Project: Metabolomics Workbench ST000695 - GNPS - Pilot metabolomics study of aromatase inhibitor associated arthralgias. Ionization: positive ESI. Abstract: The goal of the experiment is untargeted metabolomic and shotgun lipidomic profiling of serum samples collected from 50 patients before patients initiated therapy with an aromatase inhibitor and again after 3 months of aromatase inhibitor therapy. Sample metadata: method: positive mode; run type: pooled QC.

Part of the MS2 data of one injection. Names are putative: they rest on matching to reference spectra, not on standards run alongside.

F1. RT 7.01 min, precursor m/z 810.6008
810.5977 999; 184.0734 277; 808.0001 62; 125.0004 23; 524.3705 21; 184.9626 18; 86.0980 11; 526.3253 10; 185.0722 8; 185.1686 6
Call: Main product ions: 524.3705 C26H55NO7P+, 184.0734 C5H15NO4P+, 125.0004 C2H6O4P+. Level 3: PC 38:4 | C46H84NO8P | [M+H]+. Sum composition; the individual chains are not resolved.

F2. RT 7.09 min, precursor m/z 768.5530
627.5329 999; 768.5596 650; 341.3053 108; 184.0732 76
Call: Ion formula C43H79NO8P+; adduct and structure open. (p = 0.99)

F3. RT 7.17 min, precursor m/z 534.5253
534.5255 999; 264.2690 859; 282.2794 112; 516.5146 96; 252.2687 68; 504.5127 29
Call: Ion formula C35H68NO2+; adduct and structure open. (p = 1.00)

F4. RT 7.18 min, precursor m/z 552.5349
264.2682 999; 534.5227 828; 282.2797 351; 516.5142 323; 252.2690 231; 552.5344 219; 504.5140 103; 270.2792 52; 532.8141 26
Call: [M+H]+ of Cer 18:1;O2/17:0, C35H69NO3 (rule-based lipid annotation).

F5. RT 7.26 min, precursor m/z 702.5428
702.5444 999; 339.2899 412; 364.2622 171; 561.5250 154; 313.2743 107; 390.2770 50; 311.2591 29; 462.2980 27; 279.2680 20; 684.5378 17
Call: Likely formula C39H76NO7P ([M+H]+, ion C39H77NO7P+). Class: Glycerophospholipids. (p = 1.00)

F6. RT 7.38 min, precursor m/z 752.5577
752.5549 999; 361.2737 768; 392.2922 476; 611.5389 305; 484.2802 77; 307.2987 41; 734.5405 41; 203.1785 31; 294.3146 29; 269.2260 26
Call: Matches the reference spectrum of PE O-38:5: C43H78NO7P, ion [M+H]+. Class: ether phosphatidylethanolamine.

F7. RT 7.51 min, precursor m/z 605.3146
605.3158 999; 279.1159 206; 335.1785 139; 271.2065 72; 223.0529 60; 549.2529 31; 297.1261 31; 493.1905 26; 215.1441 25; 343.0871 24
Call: Neutral formula C33H50O6P2 ([M+H]+); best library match Bis (2,4-di-tert-butylphenyl) pentaerythritol diphosphite, SMILES CC(C)(C)c1ccc(OP2OCC3(CO2)COP(Oc2ccc(C(C)(C)C)cc2C(C)(C)C)OC3)c(C(C)(C)C)c1.

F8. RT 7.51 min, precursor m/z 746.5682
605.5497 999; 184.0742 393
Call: Ion formula C41H81NO8P+; adduct and structure open. Class: Glycerophospholipids. (p = 0.97)

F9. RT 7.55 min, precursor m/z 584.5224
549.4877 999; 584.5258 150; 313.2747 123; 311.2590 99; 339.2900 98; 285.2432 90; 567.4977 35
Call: Likely formula C35H66O5 ([M+NH4]+, ion C35H70NO5+). Class: Glycerolipids. (p = 1.00)

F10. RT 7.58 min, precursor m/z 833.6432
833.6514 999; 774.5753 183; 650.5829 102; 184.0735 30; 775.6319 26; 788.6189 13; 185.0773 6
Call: [M+Na]+ of SM 42:3;O2, C47H91N2O6P. (p = 0.95)

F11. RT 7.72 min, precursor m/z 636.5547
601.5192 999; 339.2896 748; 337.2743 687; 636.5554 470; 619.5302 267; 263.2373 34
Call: Assigned ions: 619.5302 C39H71O5+, 601.5192 C39H69O4+, 339.2896 C21H39O3+, 337.2743 C21H37O3+. Head-group and chain ions give diacylglycerol: DG 18:1_18:2, C39H70O5, [M+NH4]+.

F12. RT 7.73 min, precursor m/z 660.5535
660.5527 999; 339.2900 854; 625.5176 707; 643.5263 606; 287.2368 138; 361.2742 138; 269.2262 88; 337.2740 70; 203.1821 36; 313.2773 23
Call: Head-group and chain ions give diacylglycerol: DG 18:1_20:4, C41H70O5, [M+NH4]+. Double-bond positions are not determined.

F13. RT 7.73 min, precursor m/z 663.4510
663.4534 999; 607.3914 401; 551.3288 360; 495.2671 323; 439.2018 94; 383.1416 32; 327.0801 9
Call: Tris(2,4-di-tert-butylphenyl)phosphate, C42H63O4P, [M+H]+, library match (level 2). SMILES CC(C)(C)c1ccc(OP(=O)(Oc2ccc(C(C)(C)C)cc2C(C)(C)C)Oc2ccc(C(C)(C)C)cc2C(C)(C)C)c(C(C)(C)C)c1

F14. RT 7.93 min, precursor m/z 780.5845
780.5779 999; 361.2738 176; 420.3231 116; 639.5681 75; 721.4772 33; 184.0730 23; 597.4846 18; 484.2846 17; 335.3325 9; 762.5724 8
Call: Fragment formulas: 597.4846 C32H70O7P+, 484.2846 C25H43NO6P+, 420.3231 C22H47NO4P+, 361.2738 C23H37O3+, 335.3325 C23H43O+, 184.0730 C5H15NO4P+. The ion is best explained as C45H83NO7P+.

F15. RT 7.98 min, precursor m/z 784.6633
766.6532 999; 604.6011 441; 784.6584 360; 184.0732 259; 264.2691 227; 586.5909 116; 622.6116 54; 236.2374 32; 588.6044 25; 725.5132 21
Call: Peaks explained: 766.6532 C46H88NO7+, 622.6116 C40H80NO3+, 604.6011 C40H78NO2+, 586.5909 C40H76NO+, 264.2691 C18H34N+. Likely formula C46H89NO8 ([M+H]+, ion C46H90NO8+). Class: Sphingolipids. (p = 1.00)

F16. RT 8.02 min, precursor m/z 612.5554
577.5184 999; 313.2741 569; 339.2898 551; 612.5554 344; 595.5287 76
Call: Fragment formulas: 595.5287 C37H71O5+, 577.5184 C37H69O4+, 339.2898 C21H39O3+, 313.2741 C19H37O3+. Head-group and chain ions give diacylglycerol: DG 16:0_18:1, C37H70O5, [M+NH4]+. Chain lengths come from the fragments; sn-positions and double-bond positions are open.

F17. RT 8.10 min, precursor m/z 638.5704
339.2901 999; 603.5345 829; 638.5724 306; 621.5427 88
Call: Likely formula C39H72O5 ([M+NH4]+, ion C39H76NO5+). Class: Glycerolipids. (p = 1.00)

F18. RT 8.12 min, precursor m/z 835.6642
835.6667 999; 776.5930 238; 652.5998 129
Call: [M+Na]+ of SM 42:2;O2, C47H93N2O6P. (p = 0.95)

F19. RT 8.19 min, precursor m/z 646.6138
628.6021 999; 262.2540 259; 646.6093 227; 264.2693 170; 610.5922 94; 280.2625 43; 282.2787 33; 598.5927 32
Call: Likely formula C42H79NO3 ([M+H]+, ion C42H80NO3+). Class: Sphingolipids. (p = 0.99)

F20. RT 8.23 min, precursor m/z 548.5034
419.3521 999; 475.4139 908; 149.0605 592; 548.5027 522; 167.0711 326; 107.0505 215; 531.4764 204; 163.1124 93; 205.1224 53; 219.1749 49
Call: Fragment formulas: 475.4139 C31H55O3+, 419.3521 C27H47O3+, 149.0605 C9H9O2+. Ion formula C35H66NO3+; adduct and structure open. Class: Fatty Acyls. (p = 1.00)

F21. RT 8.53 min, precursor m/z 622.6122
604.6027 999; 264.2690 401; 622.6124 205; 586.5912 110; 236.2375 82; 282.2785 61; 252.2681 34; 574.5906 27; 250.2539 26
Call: Fragments are those of a ceramide. Mass fits Cer 18:1;O2/22:0, C40H79NO3, as [M+H]+.

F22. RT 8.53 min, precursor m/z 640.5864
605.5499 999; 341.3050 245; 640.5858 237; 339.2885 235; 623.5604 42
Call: Lipid: DG 18:0_18:1 (C39H74O5, [M+NH4]+). Chain lengths come from the fragments; sn-positions and double-bond positions are open.

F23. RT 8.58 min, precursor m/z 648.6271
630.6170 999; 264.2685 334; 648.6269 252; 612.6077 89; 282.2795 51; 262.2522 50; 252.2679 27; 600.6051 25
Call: [M+H]+ of Cer 18:1;O2/24:1, C42H81NO3 (rule-based lipid annotation).

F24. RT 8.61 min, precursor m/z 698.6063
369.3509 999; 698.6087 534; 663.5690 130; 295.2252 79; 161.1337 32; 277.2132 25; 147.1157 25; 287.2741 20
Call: Likely formula C45H76O4 ([M+NH4]+, ion C45H80NO4+). (p = 0.99)

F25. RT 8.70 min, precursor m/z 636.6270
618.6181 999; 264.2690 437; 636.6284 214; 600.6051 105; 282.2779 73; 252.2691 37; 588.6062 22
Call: Head-group and chain ions give ceramide: Cer 18:1;O2/23:0, C41H81NO3, [M+H]+.

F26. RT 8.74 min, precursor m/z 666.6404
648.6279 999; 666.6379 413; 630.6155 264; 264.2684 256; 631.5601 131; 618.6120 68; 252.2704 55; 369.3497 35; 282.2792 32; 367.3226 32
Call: Assigned ions: 648.6279 C42H82NO3+, 264.2684 C18H34N+. [M+H]+ of Cer 42:1;O3, C42H83NO4. (p = 0.99)

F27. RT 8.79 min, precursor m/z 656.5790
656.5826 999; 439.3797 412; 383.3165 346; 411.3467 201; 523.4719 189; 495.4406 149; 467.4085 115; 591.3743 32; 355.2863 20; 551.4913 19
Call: [M+NH4]+ of TG 36:0, C39H74O6 (rule-based lipid annotation).

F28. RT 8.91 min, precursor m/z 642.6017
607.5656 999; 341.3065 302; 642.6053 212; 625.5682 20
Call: Head-group and chain ions give diacylglycerol: DG 18:0_18:0, C39H76O5, [M+NH4]+. The spectrum gives chain length, not branching or attachment site.

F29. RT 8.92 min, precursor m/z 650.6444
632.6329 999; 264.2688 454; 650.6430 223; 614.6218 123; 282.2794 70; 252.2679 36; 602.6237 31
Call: Assigned ions: 632.6329 C42H82NO2+, 614.6218 C42H80NO+, 282.2794 C18H36NO+, 264.2688 C18H34N+. ceramide; Cer 18:1;O2/24:0; C42H83NO3; [M+H]+. Double-bond positions are not determined.

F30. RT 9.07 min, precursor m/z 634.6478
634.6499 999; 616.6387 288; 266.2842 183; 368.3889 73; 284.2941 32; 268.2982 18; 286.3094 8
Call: Ion formula C42H84NO2+; adduct and structure open. (p = 1.00)

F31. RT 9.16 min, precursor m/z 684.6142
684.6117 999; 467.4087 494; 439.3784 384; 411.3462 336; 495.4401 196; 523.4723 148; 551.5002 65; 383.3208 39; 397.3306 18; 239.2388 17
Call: Lipid: TG 38:0 (C41H78O6, [M+NH4]+).

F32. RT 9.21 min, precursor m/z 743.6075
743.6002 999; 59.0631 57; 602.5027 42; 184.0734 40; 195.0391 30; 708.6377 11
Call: Lipid: SM 37:2;O2 (C42H83N2O6P, [M+H]+).

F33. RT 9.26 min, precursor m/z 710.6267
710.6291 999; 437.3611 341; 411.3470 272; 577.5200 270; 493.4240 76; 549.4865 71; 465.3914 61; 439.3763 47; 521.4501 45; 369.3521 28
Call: Fragment formulas: 577.5200 C37H69O4+, 493.4240 C31H57O4+, 437.3611 C27H49O4+, 411.3470 C25H47O4+. triacylglycerol; TG 40:1; C43H80O6; [M+NH4]+.

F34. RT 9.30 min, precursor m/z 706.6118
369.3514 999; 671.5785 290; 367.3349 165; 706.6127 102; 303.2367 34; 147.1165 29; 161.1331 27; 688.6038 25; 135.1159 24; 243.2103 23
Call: [M+NH4]+ of CE 20:4;O, C47H76O3. (p = 0.99)

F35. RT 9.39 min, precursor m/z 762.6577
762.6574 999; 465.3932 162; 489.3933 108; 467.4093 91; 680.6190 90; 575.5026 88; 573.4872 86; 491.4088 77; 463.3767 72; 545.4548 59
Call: Ion formula C47H88NO6+; adduct and structure open. Class: Glycerolipids. (p = 1.00)

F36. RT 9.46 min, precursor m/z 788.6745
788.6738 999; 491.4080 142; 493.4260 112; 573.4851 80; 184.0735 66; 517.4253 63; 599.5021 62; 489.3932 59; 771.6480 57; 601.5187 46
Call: [M+NH4]+ of TG 46:4, C49H86O6 (rule-based lipid annotation).

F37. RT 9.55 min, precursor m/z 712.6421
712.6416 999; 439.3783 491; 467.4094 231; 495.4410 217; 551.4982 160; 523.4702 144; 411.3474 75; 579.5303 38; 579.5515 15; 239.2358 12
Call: Level 3: TG 40:0 | C43H82O6 | [M+NH4]+. Only the total of carbons and double bonds is known.

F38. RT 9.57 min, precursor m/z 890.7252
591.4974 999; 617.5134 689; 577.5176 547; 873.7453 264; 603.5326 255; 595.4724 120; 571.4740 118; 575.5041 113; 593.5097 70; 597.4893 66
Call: Best ion formula, uncertain: C57H96NO6+.
